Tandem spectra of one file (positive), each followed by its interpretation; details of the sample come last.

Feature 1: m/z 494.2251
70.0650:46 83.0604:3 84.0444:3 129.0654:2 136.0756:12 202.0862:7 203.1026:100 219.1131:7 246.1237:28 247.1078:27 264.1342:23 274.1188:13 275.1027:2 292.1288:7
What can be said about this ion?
Ion C22H32N5O8+, likely [M+H]+ of C22H31N5O8; structure open. Class: Polypeptides. It comes off at 1.8 min.
Candidates for C22H31N5O8 [M+H]+, with the chance of each: NC(=O)CCC(N)C(=O)NC(Cc1ccc(O)cc1)C(=O)N1CCCC1C(=O)NC(CO)C(=O)O (in silico): 0.22; not listed: 0.78
Assigned peaks: 70.0650: C4H8N+; 136.0756: C8H10NO+; 202.0862: C12H12NO2+; 203.1026: C8H15N2O4+; 219.1131: C12H15N2O2+; 246.1237: C13H16N3O2+; 247.1078: C13H15N2O3+; 264.1342: C13H18N3O3+; 274.1188: C14H16N3O3+; 292.1288: C14H18N3O4+

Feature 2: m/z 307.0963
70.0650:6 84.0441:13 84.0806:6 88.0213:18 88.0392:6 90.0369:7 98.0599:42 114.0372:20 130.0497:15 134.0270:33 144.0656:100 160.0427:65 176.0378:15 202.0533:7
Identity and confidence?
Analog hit: a known compound | CC(=O)NC(CCSCC(N)C(=O)O)C(=O)O | [M+H]+ | delta +42.0106 | +C2H2O. So [M+H]+ of C11H18N2O6S. The link is tentative. It comes off at 1.7 min.
Assigned peaks: 84.0441: C4H6NO+; 84.0806: C5H10N+; 88.0213: C3H6NS+; 88.0392: C3H6NO2+; 90.0369: C3H8NS+; 98.0599: C5H8NO+; 114.0372: C5H8NS+; 130.0497: C5H8NO3+; 134.0270: C4H8NO2S+; 144.0656: C6H10NO3+; 160.0427: C6H10NO2S+; 176.0378: C6H10NO3S+; 202.0533: C8H12NO3S+

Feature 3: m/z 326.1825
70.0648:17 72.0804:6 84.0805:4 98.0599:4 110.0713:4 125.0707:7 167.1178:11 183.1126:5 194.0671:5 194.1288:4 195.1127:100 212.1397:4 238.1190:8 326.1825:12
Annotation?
Ion C14H24N5O4+, likely [M+H]+ of C14H23N5O4; structure open. Class: Carboxylic acids and derivatives. It comes off at 1.8 min.
Assigned peaks: 70.0648: C4H8N+; 72.0804: C4H10N+; 125.0707: C6H9N2O+; 167.1178: C9H15N2O+; 183.1126: C9H15N2O2+; 194.0671: C7H8N5O2+; 194.1288: C10H16N3O+; 195.1127: C10H15N2O2+; 212.1397: C10H18N3O2+; 238.1190: C11H16N3O3+; 326.1825: C14H24N5O4+ precursor

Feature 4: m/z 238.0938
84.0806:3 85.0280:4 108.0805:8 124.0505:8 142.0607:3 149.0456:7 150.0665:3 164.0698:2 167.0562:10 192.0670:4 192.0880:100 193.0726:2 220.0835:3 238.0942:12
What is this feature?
Ion C9H12N5O3+, likely [M+H]+ of C9H11N5O3; structure open. It comes off at 1.4 min.
Assigned peaks: 85.0280: C4H5O2+; 108.0805: C7H10N+; 124.0505: C5H6N3O+; 149.0456: C6H5N4O+; 167.0562: C6H7N4O2+; 192.0880: C8H10N5O+; 238.0942: C9H12N5O3+ precursor

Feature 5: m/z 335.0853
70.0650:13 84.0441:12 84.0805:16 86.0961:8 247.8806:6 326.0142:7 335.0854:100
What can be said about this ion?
Ion formula C13H16N2NaO7+; adduct and structure open. Class: Carboxylic acids and derivatives. Another ion of the same compound would help confirm this. It comes off at 1.8 min.
Assigned peaks: 70.0650: C4H8N+; 84.0441: C4H6NO+; 84.0805: C5H10N+; 86.0961: C5H12N+; 335.0854: C13H16N2NaO7+ precursor

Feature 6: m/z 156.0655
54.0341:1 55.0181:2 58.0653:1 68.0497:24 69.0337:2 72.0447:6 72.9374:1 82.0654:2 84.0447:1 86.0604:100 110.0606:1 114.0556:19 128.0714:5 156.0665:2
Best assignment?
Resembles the [M+H-H2O]+ spectrum of Alaremycin 2 (CC(=O)NC(C)C(=O)CCC(=O)O, m/z 170.0812); the precursor differs by -CH2. That gives C7H10NO3+. Treat the relationship as a lead only. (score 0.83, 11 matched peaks). It comes off at 1.2 min.
Assigned peaks: 54.0341: C3H4N+; 55.0181: C3H3O+; 58.0653: C3H8N+; 68.0497: C4H6N+; 69.0337: C4H5O+; 72.0447: C3H6NO+; 82.0654: C5H8N+; 86.0604: C4H8NO+; 110.0606: C6H8NO+; 114.0556: C5H8NO2+; 128.0714: C6H10NO2+; 156.0665: C7H10NO3+ precursor

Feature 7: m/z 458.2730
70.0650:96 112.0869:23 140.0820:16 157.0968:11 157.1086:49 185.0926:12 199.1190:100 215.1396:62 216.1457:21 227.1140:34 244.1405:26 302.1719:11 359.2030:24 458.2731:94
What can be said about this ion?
Ion C19H36N7O6+, likely [M+H]+ of C19H35N7O6; structure open. Class: Polypeptides. It comes off at 1.6 min.
Candidates for C19H35N7O6 [M+H]+, with the chance of each: CC(C)C(NC(=O)C1CCCN1C(=O)C(CO)NC(=O)C(N)CCCNC(=N)N)C(=O)O (in silico): 0.11; not listed: 0.89
Assigned peaks: 70.0650: C4H8N+; 112.0869: C5H10N3+; 140.0820: C6H10N3O+; 157.0968: C7H13N2O2+; 157.1086: C6H13N4O+; 185.0926: C8H13N2O3+; 199.1190: C8H15N4O2+; 215.1396: C10H19N2O3+; 227.1140: C9H15N4O3+; 244.1405: C9H18N5O3+; 359.2030: C14H27N6O5+; 458.2731: C19H36N7O6+ precursor

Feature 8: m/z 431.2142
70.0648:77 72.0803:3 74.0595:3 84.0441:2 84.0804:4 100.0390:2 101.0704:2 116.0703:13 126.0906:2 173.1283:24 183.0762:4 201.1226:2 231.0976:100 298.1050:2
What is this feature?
Ion C18H31N4O8+, likely [M+H]+ of C18H30N4O8; structure open. It comes off at 1.8 min.
Assigned peaks: 70.0648: C4H8N+; 116.0703: C5H10NO2+; 173.1283: C8H17N2O2+; 183.0762: C8H11N2O3+; 231.0976: C9H15N2O5+

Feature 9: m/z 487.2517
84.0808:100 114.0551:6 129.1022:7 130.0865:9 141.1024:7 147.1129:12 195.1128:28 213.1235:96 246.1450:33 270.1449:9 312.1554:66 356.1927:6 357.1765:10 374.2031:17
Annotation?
Ion C20H35N6O8+, likely [M+H]+ of C20H34N6O8; structure open. Class: Carboxylic acids and derivatives. It comes off at 1.8 min.
Assigned peaks: 84.0808: C5H10N+; 114.0551: C5H8NO2+; 129.1022: C6H13N2O+; 130.0865: C6H12NO2+; 141.1024: C7H13N2O+; 147.1129: C6H15N2O2+; 195.1128: C10H15N2O2+; 213.1235: C10H17N2O3+; 246.1450: C10H20N3O4+; 270.1449: C12H20N3O4+; 312.1554: C14H22N3O5+; 356.1927: C15H26N5O5+; 357.1765: C15H25N4O6+; 374.2031: C15H28N5O6+

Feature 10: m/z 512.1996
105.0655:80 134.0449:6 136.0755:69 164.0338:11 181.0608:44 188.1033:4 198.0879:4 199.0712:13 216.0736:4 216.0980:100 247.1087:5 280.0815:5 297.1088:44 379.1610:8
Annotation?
Ion C21H30N5O10+, likely [M+H]+ of C21H29N5O10; structure open. Class: Polypeptides. It comes off at 1.4 min.
Candidates for C21H29N5O10 [M+H]+, with the chance of each: NC(=O)CCC(NC(=O)C(N)CO)C(=O)NC(Cc1ccc(O)cc1)C(=O)NC(CC(=O)O)C(=O)O (in silico): 0.19; not listed: 0.81
Assigned peaks: 105.0655: C3H9N2O2+; 134.0449: C4H8NO4+; 136.0755: C8H10NO+; 164.0338: C8H6NO3+; 181.0608: C8H9N2O3+; 198.0879: C8H12N3O3+; 199.0712: C8H11N2O4+; 216.0980: C8H14N3O4+; 280.0815: C13H14NO6+; 297.1088: C13H17N2O6+; 379.1610: C17H23N4O6+

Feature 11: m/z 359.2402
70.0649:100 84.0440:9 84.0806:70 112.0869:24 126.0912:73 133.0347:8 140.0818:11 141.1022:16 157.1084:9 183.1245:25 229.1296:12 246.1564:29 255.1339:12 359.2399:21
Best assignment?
Ion C15H31N6O4+, likely [M+H]+ of C15H30N6O4; structure open. Class: Polypeptides. It comes off at 1.4 min.
Assigned peaks: 70.0649: C4H8N+; 84.0440: C4H6NO+; 84.0806: C5H10N+; 112.0869: C5H10N3+; 126.0912: C7H12NO+; 140.0818: C6H10N3O+; 141.1022: C7H13N2O+; 157.1084: C6H13N4O+; 183.1245: C8H15N4O+; 229.1296: C9H17N4O3+; 246.1564: C9H20N5O3+; 255.1339: C12H19N2O4+; 359.2399: C15H31N6O4+ precursor

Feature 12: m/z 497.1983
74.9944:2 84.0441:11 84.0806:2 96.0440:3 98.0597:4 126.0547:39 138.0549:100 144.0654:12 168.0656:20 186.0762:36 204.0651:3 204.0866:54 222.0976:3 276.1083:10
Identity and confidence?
[M+H]+ of (NAG)(NAM)-None (C19H32N2O13); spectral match. C1(O)OC(CO)C(OC2OC(CO)C(O)C(O)C2NC(C)=O)C(OC(C)C(=O)O)C1NC(C)=O. Belongs to Organic oxygen compounds > Organooxygen compounds. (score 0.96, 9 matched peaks). It comes off at 1.6 min.
Assigned peaks: 84.0441: C4H6NO+; 98.0597: C5H8NO+; 126.0547: C6H8NO2+; 138.0549: C7H8NO2+; 144.0654: C6H10NO3+; 168.0656: C8H10NO3+; 186.0762: C8H12NO4+; 204.0866: C8H14NO5+ HexNAc oxonium; 276.1083: C11H18NO7+ (*C1C(CO)OC(O)C(NC(C)=O)C1OC(C)C(=O)O)

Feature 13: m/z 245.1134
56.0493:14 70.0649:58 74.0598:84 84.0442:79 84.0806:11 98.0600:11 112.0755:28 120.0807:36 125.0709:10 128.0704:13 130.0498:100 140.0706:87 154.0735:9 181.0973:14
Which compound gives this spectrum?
Ion formula C10H17N2O5+; adduct and structure open. Class: Carboxylic acids and derivatives. It comes off at 1.3 min.
Assigned peaks: 56.0493: C3H6N+; 70.0649: C4H8N+; 74.0598: C3H8NO+; 84.0442: C4H6NO+; 84.0806: C5H10N+; 98.0600: C5H8NO+; 112.0755: C6H10NO+; 120.0807: C8H10N+; 125.0709: C6H9N2O+; 128.0704: C6H10NO2+; 130.0498: C5H8NO3+; 140.0706: C7H10NO2+; 181.0973: C9H13N2O2+

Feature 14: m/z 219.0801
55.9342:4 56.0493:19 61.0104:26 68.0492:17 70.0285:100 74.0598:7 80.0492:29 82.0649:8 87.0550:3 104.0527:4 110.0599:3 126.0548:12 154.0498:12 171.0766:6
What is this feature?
Ion C8H15N2O3S+, likely [M+H]+ of C8H14N2O3S; structure open. Class: Carboxylic acids and derivatives. It comes off at 1.4 min.
Candidates for C8H14N2O3S [M+H]+, with the chance of each: C=C(N)C(=O)NC(CCSC)C(=O)O (in silico): 0.20; not listed: 0.80
Assigned peaks: 56.0493: C3H6N+; 61.0104: C2H5S+; 68.0492: C4H6N+; 70.0285: C3H4NO+; 74.0598: C3H8NO+; 80.0492: C5H6N+; 82.0649: C5H8N+; 104.0527: C4H10NS+; 126.0548: C6H8NO2+; 154.0498: C7H8NO3+; 171.0766: C7H11N2O3+

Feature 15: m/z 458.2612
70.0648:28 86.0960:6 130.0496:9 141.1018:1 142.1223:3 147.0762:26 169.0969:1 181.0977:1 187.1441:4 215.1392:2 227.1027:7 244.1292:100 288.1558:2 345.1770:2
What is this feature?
Ion formula C20H36N5O7+; adduct and structure open. Class: Polypeptides. It comes off at 1.7 min.
Assigned peaks: 70.0648: C4H8N+; 86.0960: C5H12N+; 130.0496: C5H8NO3+; 147.0762: C5H11N2O3+; 187.1441: C9H19N2O2+; 227.1027: C10H15N2O4+; 244.1292: C10H18N3O4+

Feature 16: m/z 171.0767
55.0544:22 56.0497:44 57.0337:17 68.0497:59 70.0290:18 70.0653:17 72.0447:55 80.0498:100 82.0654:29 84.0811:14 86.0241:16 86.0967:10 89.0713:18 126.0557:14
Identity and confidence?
Ion formula C7H11N2O3+; adduct and structure open. Possibly formed in the source. It comes off at 1.4 min.
Assigned peaks: 55.0544: C4H7+; 56.0497: C3H6N+; 57.0337: C3H5O+; 68.0497: C4H6N+; 70.0290: C3H4NO+; 70.0653: C4H8N+; 72.0447: C3H6NO+; 80.0498: C5H6N+; 82.0654: C5H8N+; 84.0811: C5H10N+; 86.0241: C3H4NO2+; 89.0713: C3H9N2O+; 126.0557: C6H8NO2+

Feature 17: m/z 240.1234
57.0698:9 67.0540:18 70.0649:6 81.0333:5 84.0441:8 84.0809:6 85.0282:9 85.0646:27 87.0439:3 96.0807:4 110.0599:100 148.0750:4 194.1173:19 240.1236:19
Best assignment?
Ion C12H18NO4+, likely [M+H]+ of C12H17NO4; structure open. It comes off at 1.5 min.
Assigned peaks: 57.0698: C4H9+; 67.0540: C5H7+; 70.0649: C4H8N+; 81.0333: C5H5O+; 84.0441: C4H6NO+; 84.0809: C5H10N+; 85.0282: C4H5O2+; 85.0646: C5H9O+; 110.0599: C6H8NO+; 148.0750: C9H10NO+; 194.1173: C11H16NO2+; 240.1236: C12H18NO4+ precursor

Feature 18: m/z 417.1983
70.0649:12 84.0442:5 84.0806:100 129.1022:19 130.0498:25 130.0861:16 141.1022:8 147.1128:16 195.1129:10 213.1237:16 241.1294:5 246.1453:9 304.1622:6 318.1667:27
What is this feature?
Ion C17H29N4O8+, likely [M+H]+ of C17H28N4O8; structure open. Class: Carboxylic acids and derivatives. It comes off at 1.7 min.
Assigned peaks: 70.0649: C4H8N+; 84.0442: C4H6NO+; 84.0806: C5H10N+; 129.1022: C6H13N2O+; 130.0498: C5H8NO3+; 130.0861: C6H12NO2+; 141.1022: C7H13N2O+; 147.1128: C6H15N2O2+; 195.1129: C10H15N2O2+; 213.1237: C10H17N2O3+; 241.1294: C10H17N4O3+; 246.1453: C10H20N3O4+

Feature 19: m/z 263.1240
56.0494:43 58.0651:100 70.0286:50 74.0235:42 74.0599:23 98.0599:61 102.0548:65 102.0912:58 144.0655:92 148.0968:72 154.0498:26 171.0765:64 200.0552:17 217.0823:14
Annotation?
Ion C10H19N2O6+, likely [M+H]+ of C10H18N2O6; structure open. Class: Peptidomimetics. It comes off at 1.4 min.
Assigned peaks: 56.0494: C3H6N+; 58.0651: C3H8N+; 70.0286: C3H4NO+; 74.0235: C2H4NO2+; 74.0599: C3H8NO+; 98.0599: C5H8NO+; 102.0548: C4H8NO2+; 102.0912: C5H12NO+; 144.0655: C6H10NO3+; 148.0968: C6H14NO3+; 154.0498: C7H8NO3+; 171.0765: C7H11N2O3+; 200.0552: C8H10NO5+; 217.0823: C8H13N2O5+

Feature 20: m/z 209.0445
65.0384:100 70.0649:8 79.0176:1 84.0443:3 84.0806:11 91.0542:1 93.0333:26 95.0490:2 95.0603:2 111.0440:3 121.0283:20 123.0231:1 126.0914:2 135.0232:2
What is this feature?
Precursor ion composition C10H9O5+; no structure assigned. It comes off at 1.4 min.
Assigned peaks: 65.0384: C5H5+; 93.0333: C6H5O+; 121.0283: C7H5O2+

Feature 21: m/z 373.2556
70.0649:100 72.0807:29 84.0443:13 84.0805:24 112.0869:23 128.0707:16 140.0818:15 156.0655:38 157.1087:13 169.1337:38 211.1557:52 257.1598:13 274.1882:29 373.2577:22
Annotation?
Ion C16H33N6O4+, likely [M+H]+ of C16H32N6O4; structure open. It comes off at 1.5 min.
Candidates for C16H32N6O4 [M+H]+, with the chance of each: Arg-Val-Val, CC(C)C(NC(=O)C(NC(=O)C(N)CCCN=C(N)N)C(C)C)C(=O)O: 0.50; not listed: 0.50
Assigned peaks: 70.0649: C4H8N+; 72.0807: C4H10N+; 84.0443: C4H6NO+; 84.0805: C5H10N+; 112.0869: C5H10N3+; 128.0707: C6H10NO2+; 140.0818: C6H10N3O+; 156.0655: C7H10NO3+; 157.1087: C6H13N4O+; 169.1337: C9H17N2O+; 211.1557: C10H19N4O+; 257.1598: C11H21N4O3+; 373.2577: C16H33N6O4+ precursor

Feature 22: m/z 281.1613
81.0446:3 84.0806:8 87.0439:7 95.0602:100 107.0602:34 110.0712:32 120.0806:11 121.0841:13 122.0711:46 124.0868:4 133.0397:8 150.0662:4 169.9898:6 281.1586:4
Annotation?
Ion C13H21N4O3+, likely [M+H]+ of C13H20N4O3; structure open. Class: Carboxylic acids and derivatives. It comes off at 1.4 min.
Assigned peaks: 84.0806: C5H10N+; 87.0439: C4H7O2+; 95.0602: C5H7N2+; 107.0602: C6H7N2+; 110.0712: C5H8N3+; 120.0806: C8H10N+; 122.0711: C6H8N3+; 133.0397: C7H5N2O+; 150.0662: C7H8N3O+; 281.1586: C13H21N4O3+ precursor

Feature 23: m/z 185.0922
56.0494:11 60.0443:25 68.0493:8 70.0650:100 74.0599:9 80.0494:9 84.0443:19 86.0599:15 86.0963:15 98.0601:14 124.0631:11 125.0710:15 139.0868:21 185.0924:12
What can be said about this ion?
Ion formula C8H13N2O3+; adduct and structure open. It comes off at 1.3 min.
Assigned peaks: 56.0494: C3H6N+; 60.0443: C2H6NO+; 68.0493: C4H6N+; 70.0650: C4H8N+; 74.0599: C3H8NO+; 80.0494: C5H6N+; 84.0443: C4H6NO+; 86.0599: C4H8NO+; 86.0963: C5H12N+; 98.0601: C5H8NO+; 124.0631: C6H8N2O+•; 125.0710: C6H9N2O+; 139.0868: C7H11N2O+; 185.0924: C8H13N2O3+ precursor

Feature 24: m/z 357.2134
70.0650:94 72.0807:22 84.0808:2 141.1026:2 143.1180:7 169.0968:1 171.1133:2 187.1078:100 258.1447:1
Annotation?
Ion C16H29N4O5+, likely [M+H]+ of C16H28N4O5; structure open. Class: Polypeptides. It comes off at 1.5 min.
Candidates for C16H28N4O5 [M+H]+, with the chance of each: CC(NC(=O)C1CCCN1C(=O)C(C)NC(=O)C(N)C(C)C)C(=O)O: 0.48; CC(N)C(=O)NC(C(=O)N1CCCC1C(=O)NC(C)C(=O)O)C(C)C: 0.15; not listed: 0.37
Assigned peaks: 70.0650: C4H8N+; 72.0807: C4H10N+; 143.1180: C7H15N2O+; 187.1078: C8H15N2O3+

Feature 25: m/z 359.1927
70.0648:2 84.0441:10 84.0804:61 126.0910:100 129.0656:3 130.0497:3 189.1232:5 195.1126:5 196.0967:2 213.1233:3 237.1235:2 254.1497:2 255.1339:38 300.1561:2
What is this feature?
Ion C15H27N4O6+, likely [M+H]+ of C15H26N4O6; structure open. Class: Carboxylic acids and derivatives. It comes off at 1.7 min.
Assigned peaks: 84.0441: C4H6NO+; 84.0804: C5H10N+; 126.0910: C7H12NO+; 189.1232: C8H17N2O3+; 195.1126: C10H15N2O2+; 255.1339: C12H19N2O4+

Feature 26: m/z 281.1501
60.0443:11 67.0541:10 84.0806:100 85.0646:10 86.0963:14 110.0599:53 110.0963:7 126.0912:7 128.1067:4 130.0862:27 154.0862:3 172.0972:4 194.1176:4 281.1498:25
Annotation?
Ion C14H21N2O4+, likely [M+H]+ of C14H20N2O4; structure open. Class: Carboxylic acids and derivatives. It comes off at 1.6 min.
Candidates for C14H20N2O4 [M+H]+, with the chance of each: CC(=O)NC(CCCCNc1ccc(O)cc1)C(=O)O (in silico): 0.11; not listed: 0.89
Assigned peaks: 60.0443: C2H6NO+; 67.0541: C5H7+; 84.0806: C5H10N+; 85.0646: C5H9O+; 86.0963: C5H12N+; 110.0599: C6H8NO+; 110.0963: C7H12N+; 126.0912: C7H12NO+; 130.0862: C6H12NO2+; 281.1498: C14H21N2O4+ precursor

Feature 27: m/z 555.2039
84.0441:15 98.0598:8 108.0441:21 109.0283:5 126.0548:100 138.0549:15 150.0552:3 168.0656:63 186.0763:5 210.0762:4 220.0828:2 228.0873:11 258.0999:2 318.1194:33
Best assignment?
Ion C21H35N2O15+, likely [M+H]+ of C21H34N2O15; structure open. Class: Organooxygen compounds. It comes off at 1.6 min.
Assigned peaks: 84.0441: C4H6NO+; 98.0598: C5H8NO+; 108.0441: C6H6NO+; 109.0283: C6H5O2+; 126.0548: C6H8NO2+; 138.0549: C7H8NO2+; 168.0656: C8H10NO3+; 186.0763: C8H12NO4+; 210.0762: C10H12NO4+; 228.0873: C10H14NO5+

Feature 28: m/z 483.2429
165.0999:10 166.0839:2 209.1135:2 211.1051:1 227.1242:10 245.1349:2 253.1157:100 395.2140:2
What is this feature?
Ion formula C20H36N4NaO8+; adduct and structure open. Class: Carboxylic acids and derivatives. It comes off at 1.7 min.
Assigned peaks: 165.0999: C7H14N2NaO+; 253.1157: C10H18N2NaO4+

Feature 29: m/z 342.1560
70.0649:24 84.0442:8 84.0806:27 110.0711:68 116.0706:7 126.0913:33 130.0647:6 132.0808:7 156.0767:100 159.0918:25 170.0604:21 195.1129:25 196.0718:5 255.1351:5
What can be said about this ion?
Ion formula C17H20N5O3+; adduct and structure open. Class: Carboxylic acids and derivatives. It comes off at 1.3 min.
Assigned peaks: 70.0649: C4H8N+; 84.0442: C4H6NO+; 84.0806: C5H10N+; 110.0711: C5H8N3+; 116.0706: C5H10NO2+; 126.0913: C7H12NO+; 130.0647: C9H8N+; 132.0808: C9H10N+; 156.0767: C6H10N3O2+; 159.0918: C10H11N2+; 170.0604: C11H8NO+; 195.1129: C10H15N2O2+; 196.0718: C8H10N3O3+

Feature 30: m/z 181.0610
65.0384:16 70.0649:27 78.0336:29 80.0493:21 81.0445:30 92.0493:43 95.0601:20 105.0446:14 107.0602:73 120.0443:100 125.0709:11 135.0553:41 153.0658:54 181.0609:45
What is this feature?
Ion formula C8H9N2O3+; adduct and structure open. It comes off at 1.4 min.
Assigned peaks: 65.0384: C5H5+; 78.0336: C5H4N+; 80.0493: C5H6N+; 81.0445: C4H5N2+; 92.0493: C6H6N+; 95.0601: C5H7N2+; 105.0446: C6H5N2+; 107.0602: C6H7N2+; 120.0443: C7H6NO+; 125.0709: C6H9N2O+; 135.0553: C7H7N2O+; 153.0658: C7H9N2O2+; 181.0609: C8H9N2O3+ precursor

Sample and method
Organism: Amycolatopsis japonicum
Instrument: Orbitrap ID-X
Preparation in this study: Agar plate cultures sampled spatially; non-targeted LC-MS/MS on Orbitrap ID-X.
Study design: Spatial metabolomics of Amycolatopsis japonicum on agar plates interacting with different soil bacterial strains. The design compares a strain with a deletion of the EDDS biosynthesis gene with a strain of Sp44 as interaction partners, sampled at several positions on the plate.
Setting: agar plate
Genotype: EDDS gene deletion mutant
Dataset: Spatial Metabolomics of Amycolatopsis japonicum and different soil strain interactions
